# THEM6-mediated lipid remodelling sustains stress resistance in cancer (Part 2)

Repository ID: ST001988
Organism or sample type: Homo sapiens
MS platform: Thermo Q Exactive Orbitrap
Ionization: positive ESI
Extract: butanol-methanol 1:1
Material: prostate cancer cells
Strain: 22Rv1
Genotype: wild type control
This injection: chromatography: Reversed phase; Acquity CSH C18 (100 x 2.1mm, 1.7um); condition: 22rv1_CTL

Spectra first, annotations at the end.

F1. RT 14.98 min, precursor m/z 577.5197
mz 57.0702 intensity 84 = C4H9+
mz 66.0963 intensity 38
mz 69.0463 intensity 41
mz 69.0702 intensity 87 = C5H9+
mz 71.0855 intensity 107 = C5H11+
mz 74.0697 intensity 40
mz 81.0699 intensity 182 = C6H9+
mz 83.0856 intensity 91 = C6H11+
mz 85.1014 intensity 109 = C6H13+
mz 95.0855 intensity 220 = C7H11+
mz 97.1012 intensity 77 = C7H13+
mz 109.1015 intensity 75 = C8H13+
mz 121.1015 intensity 45 = C9H13+
mz 122.0700 intensity 52
mz 291.0048 intensity 51
mz 300.0550 intensity 44
mz 305.1632 intensity 48
mz 314.3290 intensity 53
mz 350.9186 intensity 55
mz 577.5198 intensity 1000 = precursor
F2. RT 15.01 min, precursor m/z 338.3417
mz 57.0702 intensity 55 = C4H9+
mz 69.0699 intensity 73 = C5H9+
mz 71.0856 intensity 128 = C5H11+
mz 81.0699 intensity 62 = C6H9+
mz 83.0856 intensity 207 = C6H11+
mz 95.0855 intensity 162 = C7H11+
mz 97.1012 intensity 274 = C7H13+
mz 100.0760 intensity 48 = C5H10NO+
mz 109.1011 intensity 125 = C8H13+
mz 111.1169 intensity 157 = C8H15+
mz 114.0916 intensity 47 = C6H12NO+
mz 121.1012 intensity 57 = C9H13+
mz 123.1169 intensity 69 = C9H15+
mz 125.1322 intensity 40 = C9H17+
mz 128.1073 intensity 74 = C7H14NO+
mz 135.1171 intensity 129 = C10H15+
mz 149.1327 intensity 72 = C11H17+
mz 153.1264 intensity 34
mz 163.1479 intensity 49 = C12H19+
mz 303.3050 intensity 226 = C22H39+
mz 321.3144 intensity 346 = C22H41O+
mz 338.3418 intensity 1000 = precursor
F3. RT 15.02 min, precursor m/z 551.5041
mz 57.0703 intensity 160 = C4H9+
mz 64.0504 intensity 89
mz 71.0859 intensity 164 = C5H11+
mz 83.0858 intensity 144 = C6H11+
mz 85.1009 intensity 128 = C6H13+
mz 95.0857 intensity 171 = C7H11+
mz 109.1014 intensity 110 = C8H13+
mz 135.0924 intensity 97
mz 169.1969 intensity 108
mz 219.8502 intensity 103
mz 239.2375 intensity 106 = C16H31O+
mz 319.7873 intensity 95
mz 452.3724 intensity 92
mz 464.8824 intensity 94
mz 465.9579 intensity 95
mz 487.9987 intensity 104
mz 551.5041 intensity 1000 = precursor
F4. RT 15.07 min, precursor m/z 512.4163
mz 71.9588 intensity 47
mz 87.9287 intensity 52
mz 89.0597 intensity 831 = C4H9O2+
mz 133.0857 intensity 1000 = C6H13O3+
mz 134.8449 intensity 62
mz 177.1124 intensity 431 = C8H17O4+
mz 209.7986 intensity 57
mz 256.2634 intensity 280 = C16H34NO+
mz 327.2010 intensity 792 = C14H31O8+
F5. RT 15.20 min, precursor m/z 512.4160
mz 72.9339 intensity 43
mz 89.0598 intensity 626 = C4H9O2+
mz 104.9940 intensity 43
mz 133.0860 intensity 1000 = C6H13O3+
mz 177.1117 intensity 332 = C8H17O4+
mz 239.1482 intensity 78 = C10H23O6+
mz 252.1153 intensity 52
mz 256.2638 intensity 209 = C16H34NO+
mz 283.1779 intensity 52
mz 283.2653 intensity 55
mz 327.2018 intensity 818 = C14H31O8+
F6. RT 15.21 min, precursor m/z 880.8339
mz 71.0857 intensity 65 = C5H11+
mz 95.0857 intensity 94 = C7H11+
mz 551.5038 intensity 201 = C35H67O4+
mz 579.5345 intensity 1000 = C37H71O4+
mz 607.5670 intensity 626 = C39H75O4+
F7. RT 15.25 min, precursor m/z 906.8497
mz 64.9417 intensity 71
mz 69.0698 intensity 82 = C5H9+
mz 71.0856 intensity 83 = C5H11+
mz 81.0699 intensity 92 = C6H9+
mz 88.1119 intensity 97 = C5H14N+
mz 140.0043 intensity 85
mz 197.8281 intensity 115
mz 521.4604 intensity 187
mz 577.5192 intensity 364 = C37H69O4+
mz 579.5336 intensity 408 = C37H71O4+
mz 605.5480 intensity 1000 = C39H73O4+
mz 607.5673 intensity 842 = C39H75O4+
mz 608.6436 intensity 120
mz 633.5782 intensity 413
mz 635.5930 intensity 491
mz 661.6049 intensity 135
mz 776.8039 intensity 103 = C55H102N+
F8. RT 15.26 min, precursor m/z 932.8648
mz 71.0853 intensity 153 = C5H11+
mz 74.0590 intensity 158
mz 83.0853 intensity 184 = C6H11+
mz 88.1118 intensity 243
mz 108.0046 intensity 154
mz 148.1293 intensity 160
mz 201.1352 intensity 150
mz 237.0893 intensity 162
mz 547.4714 intensity 177 = C35H63O4+
mz 549.4863 intensity 169 = C35H65O4+
mz 605.5555 intensity 219
mz 631.5592 intensity 189
mz 633.5787 intensity 600
mz 659.5975 intensity 252 = C43H79O4+
mz 661.6107 intensity 1000 = C43H81O4+
mz 724.9817 intensity 196
F9. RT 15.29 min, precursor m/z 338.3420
mz 57.0702 intensity 150 = C4H9+
mz 69.0700 intensity 61 = C5H9+
mz 71.0858 intensity 48 = C5H11+
mz 81.0700 intensity 91 = C6H9+
mz 83.0856 intensity 219 = C6H11+
mz 95.0857 intensity 162 = C7H11+
mz 97.0644 intensity 53 = C6H9O+
mz 97.1013 intensity 323 = C7H13+
mz 100.0757 intensity 74 = C5H10NO+
mz 109.1017 intensity 66 = C8H13+
mz 111.1167 intensity 169 = C8H15+
mz 114.0919 intensity 75 = C6H12NO+
mz 125.1326 intensity 58 = C9H17+
mz 128.1073 intensity 79 = C7H14NO+
mz 135.1168 intensity 53 = C10H15+
mz 149.1321 intensity 66 = C11H17+
mz 156.1396 intensity 72
mz 209.1891 intensity 53 = C14H25O+
mz 303.3055 intensity 334 = C22H39+
mz 321.2812 intensity 48
mz 321.3151 intensity 412 = C22H41O+
mz 338.3414 intensity 1000 = precursor
F10. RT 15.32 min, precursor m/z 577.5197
mz 57.0704 intensity 137 = C4H9+
mz 81.0698 intensity 229 = C6H9+
mz 83.0854 intensity 159 = C6H11+
mz 90.0467 intensity 126 = C7H6+•
mz 95.0856 intensity 205 = C7H11+
mz 97.1012 intensity 170 = C7H13+
mz 577.5183 intensity 1000 = precursor
F11. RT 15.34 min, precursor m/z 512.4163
mz 85.1000 intensity 42
mz 89.0597 intensity 584 = C4H9O2+
mz 133.0859 intensity 1000 = C6H13O3+
mz 177.1122 intensity 277 = C8H17O4+
mz 249.1861 intensity 46 = C16H25O2+
mz 256.2642 intensity 68 = C16H34NO+
mz 327.2014 intensity 882 = C14H31O8+
mz 498.4382 intensity 46
F12. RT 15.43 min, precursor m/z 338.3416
mz 57.0702 intensity 88 = C4H9+
mz 71.0858 intensity 74 = C5H11+
mz 81.0700 intensity 78 = C6H9+
mz 83.0856 intensity 211 = C6H11+
mz 85.1013 intensity 40 = C6H13+
mz 95.0858 intensity 84 = C7H11+
mz 97.1012 intensity 252 = C7H13+
mz 109.1007 intensity 59 = C8H13+
mz 111.1171 intensity 141 = C8H15+
mz 114.0916 intensity 44 = C6H12NO+
mz 121.1015 intensity 87 = C9H13+
mz 123.1174 intensity 60 = C9H15+
mz 125.0962 intensity 44 = C8H13O+
mz 125.1318 intensity 54 = C9H17+
mz 135.1170 intensity 151 = C10H15+
mz 139.1487 intensity 47 = C10H19+
mz 149.1330 intensity 64 = C11H17+
mz 177.1637 intensity 60 = C13H21+
mz 198.1857 intensity 43 = C12H24NO+
mz 303.3049 intensity 275 = C22H39+
mz 321.3153 intensity 389 = C22H41O+
mz 338.3417 intensity 1000 = precursor
F13. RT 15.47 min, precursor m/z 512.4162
mz 87.9680 intensity 43
mz 89.0598 intensity 820 = C4H9O2+
mz 102.9039 intensity 57
mz 133.0857 intensity 1000 = C6H13O3+
mz 177.1123 intensity 339 = C8H17O4+
mz 256.2642 intensity 208 = C16H34NO+
mz 283.2607 intensity 87
mz 327.2009 intensity 782 = C14H31O8+
mz 498.8194 intensity 53
F14. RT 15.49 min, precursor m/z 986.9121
mz 137.9611 intensity 185
mz 148.9171 intensity 166
mz 151.9125 intensity 160
mz 191.8894 intensity 171
mz 451.4094 intensity 168
mz 575.4979 intensity 247
mz 601.5187 intensity 228 = C39H69O4+
mz 603.5341 intensity 334 = C39H71O4+
mz 645.0177 intensity 179
mz 687.6263 intensity 1000 = C45H83O4+
mz 689.6403 intensity 229
F15. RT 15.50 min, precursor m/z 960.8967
mz 81.0697 intensity 90 = C6H9+
mz 83.0853 intensity 94 = C6H11+
mz 109.1011 intensity 152 = C8H13+
mz 121.1008 intensity 123 = C9H13+
mz 123.1162 intensity 96 = C9H15+
mz 135.1170 intensity 156 = C10H15+
mz 247.2432 intensity 88 = C18H31+
mz 270.3175 intensity 98
mz 273.0574 intensity 87
mz 309.2845 intensity 90
mz 378.7334 intensity 100
mz 387.6864 intensity 96
mz 543.3012 intensity 96
mz 575.5024 intensity 787 = C37H67O4+
mz 577.5150 intensity 176
mz 661.6147 intensity 955 = C43H81O4+
mz 687.6214 intensity 373
mz 689.6457 intensity 1000 = C45H85O4+
F16. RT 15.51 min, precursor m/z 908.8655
mz 118.1097 intensity 458
mz 125.0987 intensity 553
mz 148.9854 intensity 561
mz 212.1574 intensity 606
mz 290.0830 intensity 640
mz 607.5676 intensity 645 = C39H75O4+
mz 635.5928 intensity 1000
F17. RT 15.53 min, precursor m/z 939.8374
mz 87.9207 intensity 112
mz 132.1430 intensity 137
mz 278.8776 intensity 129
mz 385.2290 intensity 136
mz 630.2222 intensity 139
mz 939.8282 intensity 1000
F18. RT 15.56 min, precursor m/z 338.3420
mz 57.0702 intensity 88 = C4H9+
mz 69.0701 intensity 106 = C5H9+
mz 71.0855 intensity 84 = C5H11+
mz 81.0699 intensity 94 = C6H9+
mz 83.0856 intensity 316 = C6H11+
mz 95.0856 intensity 109 = C7H11+
mz 97.1012 intensity 301 = C7H13+
mz 100.0756 intensity 76 = C5H10NO+
mz 109.1010 intensity 176 = C8H13+
mz 111.1169 intensity 203 = C8H15+
mz 114.0911 intensity 188 = C6H12NO+
mz 121.1016 intensity 86 = C9H13+
mz 128.1075 intensity 82 = C7H14NO+
mz 135.1171 intensity 209 = C10H15+
mz 142.1231 intensity 69 = C8H16NO+
mz 149.1328 intensity 94 = C11H17+
mz 153.1281 intensity 64 = C10H17O+
mz 163.1489 intensity 71 = C12H19+
mz 212.2014 intensity 64 = C13H26NO+
mz 303.3049 intensity 300 = C22H39+
mz 321.3144 intensity 443 = C22H41O+
mz 338.3416 intensity 1000 = precursor
F19. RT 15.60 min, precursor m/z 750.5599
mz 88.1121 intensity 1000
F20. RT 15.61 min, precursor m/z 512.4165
mz 89.0597 intensity 958 = C4H9O2+
mz 112.9111 intensity 54
mz 133.0857 intensity 1000 = C6H13O3+
mz 177.1122 intensity 327 = C8H17O4+
mz 256.2631 intensity 246 = C16H34NO+
mz 283.2624 intensity 120
mz 327.2007 intensity 928 = C14H31O8+
mz 375.2392 intensity 57
mz 447.3047 intensity 67
mz 497.7635 intensity 52
F21. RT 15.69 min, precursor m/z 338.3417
mz 57.0702 intensity 58 = C4H9+
mz 69.0701 intensity 89 = C5H9+
mz 81.0700 intensity 86 = C6H9+
mz 83.0855 intensity 248 = C6H11+
mz 95.0859 intensity 81 = C7H11+
mz 97.1012 intensity 204 = C7H13+
mz 101.8883 intensity 41
mz 109.1010 intensity 72 = C8H13+
mz 111.0808 intensity 46 = C7H11O+
mz 111.1169 intensity 87 = C8H15+
mz 114.0912 intensity 80 = C6H12NO+
mz 121.1012 intensity 44 = C9H13+
mz 123.1165 intensity 79 = C9H15+
mz 125.1328 intensity 43 = C9H17+
mz 135.1167 intensity 95 = C10H15+
mz 142.1240 intensity 40
mz 149.1326 intensity 86 = C11H17+
mz 169.9439 intensity 40
mz 226.2168 intensity 42 = C14H28NO+
mz 303.3052 intensity 242 = C22H39+
mz 321.3162 intensity 346 = C22H41O+
mz 338.3416 intensity 1000 = precursor
F22. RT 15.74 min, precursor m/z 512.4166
mz 89.0596 intensity 700 = C4H9O2+
mz 120.8665 intensity 48
mz 133.0860 intensity 1000 = C6H13O3+
mz 177.1123 intensity 288 = C8H17O4+
mz 239.1484 intensity 46 = C10H23O6+
mz 256.2635 intensity 108 = C16H34NO+
mz 283.1750 intensity 57 = C12H27O7+
mz 283.2637 intensity 94
mz 327.2015 intensity 841 = C14H31O8+
F23. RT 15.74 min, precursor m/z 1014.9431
mz 161.9712 intensity 616
mz 394.7611 intensity 652
mz 478.3399 intensity 610
mz 601.5175 intensity 688 = C39H69O4+
mz 715.6508 intensity 1000 = C46H85NO4+•
mz 717.6738 intensity 942 = C47H89O4+
F24. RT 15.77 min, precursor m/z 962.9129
mz 214.2247 intensity 236
mz 432.4366 intensity 247
mz 433.2644 intensity 246
mz 535.8756 intensity 290
mz 549.4876 intensity 387 = C35H65O4+
mz 567.3423 intensity 285
mz 577.5165 intensity 509
mz 637.8416 intensity 274
mz 663.6271 intensity 1000 = C43H83O4+
mz 689.6479 intensity 722
mz 691.6600 intensity 545 = C45H87O4+
F25. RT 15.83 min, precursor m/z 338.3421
mz 57.0702 intensity 73 = C4H9+
mz 69.0701 intensity 94 = C5H9+
mz 71.0857 intensity 75 = C5H11+
mz 81.0701 intensity 57 = C6H9+
mz 83.0856 intensity 211 = C6H11+
mz 95.0856 intensity 168 = C7H11+
mz 97.0649 intensity 39 = C6H9O+
mz 97.1013 intensity 219 = C7H13+
mz 109.1014 intensity 61 = C8H13+
mz 111.0807 intensity 67 = C7H11O+
mz 111.1167 intensity 156 = C8H15+
mz 121.1015 intensity 48 = C9H13+
mz 123.1163 intensity 75 = C9H15+
mz 128.1067 intensity 81 = C7H14NO+
mz 135.1168 intensity 173 = C10H15+
mz 149.1329 intensity 73 = C11H17+
mz 184.0591 intensity 47
mz 237.2205 intensity 38 = C16H29O+
mz 237.2975 intensity 38
mz 303.3058 intensity 302 = C22H39+
mz 321.3155 intensity 282 = C22H41O+
mz 338.3416 intensity 1000 = precursor

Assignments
F1 (577.5197): The ion is C37H69O4+.
F2 (338.3417): Ion C22H44NO+, likely [M+H]+ of C22H43NO; structure open.
F3 (551.5041): The ion is C35H67O4+.
F4 (512.4163): The ion is C26H58NO8+. Class: Organooxygen compounds.
F5 (512.4160): The ion is C26H58NO8+. Class: Organooxygen compounds.
F6 (880.8339): Level 3: TG 52:0 | C55H106O6 | [M+NH4]+.
F7 (906.8497): [M+NH4]+ of TG 54:1, C57H108O6 (rule-based lipid annotation).
F8 (932.8648): The ion is C59H114NO6+. Class: Glycerolipids.
F9 (338.3420): [M+H]+ of FA 22:1 amide, C22H43NO.
F10 (577.5197): The ion is C37H69O4+. Class: Glycerolipids.
F11 (512.4163): Ion C26H58NO8+, likely [M+NH4]+ of C26H54O8; structure open. Class: Organooxygen compounds.
Chance of each structure for C26H54O8 [M+NH4]+: Dodecylheptaglycol, CCCCCCCCCCCCOCCOCCOCCOCCOCCOCCOCCO (30%) | CCCCCCCCCCC(C)OCCOCCOCCOCCOCCOCCOCCO (in silico) (5%) | none of these (65%)
F12 (338.3416): Ion C22H44NO+, likely [M+H]+ of C22H43NO; structure open. Class: Fatty Acyls.
F13 (512.4162): The ion is C26H58NO8+. Class: Organooxygen compounds.
F14 (986.9121): triacylglycerol; TG 60:3; C63H116O6; [M+NH4]+. Only the total of carbons and double bonds is known.
F15 (960.8967): [M+NH4]+ of TG 58:2, C61H114O6 (rule-based lipid annotation).
F16 (908.8655): Lipid: TG 54:0 (C57H110O6, [M+NH4]+).
F17 (939.8374): No annotation.
F18 (338.3420): Ion C22H44NO+, likely [M+H]+ of C22H43NO; structure open. Class: Fatty Acyls.
F19 (750.5599): No confident match or formula.
F20 (512.4165): The ion is C26H58NO8+. Class: Organooxygen compounds.
F21 (338.3417): Ion C22H44NO+, likely [M+H]+ of C22H43NO; structure open. Class: Fatty Acyls.
F22 (512.4166): Ion C26H58NO8+, likely [M+NH4]+ of C26H54O8; structure open. Class: Organooxygen compounds.
Chance of each structure for C26H54O8 [M+NH4]+: Dodecylheptaglycol, CCCCCCCCCCCCOCCOCCOCCOCCOCCOCCOCCO (30%) | CCCCCCCCCCC(C)OCCOCCOCCOCCOCCOCCOCCO (in silico) (5%) | none of these (65%)
F23 (1014.9431): The ion is C65H124NO6+. Class: Glycerolipids.
F24 (962.9129): Level 3: TG 58:1 | C61H116O6 | [M+NH4]+.
F25 (338.3421): [M+H]+ of FA 22:1 amide, C22H43NO.
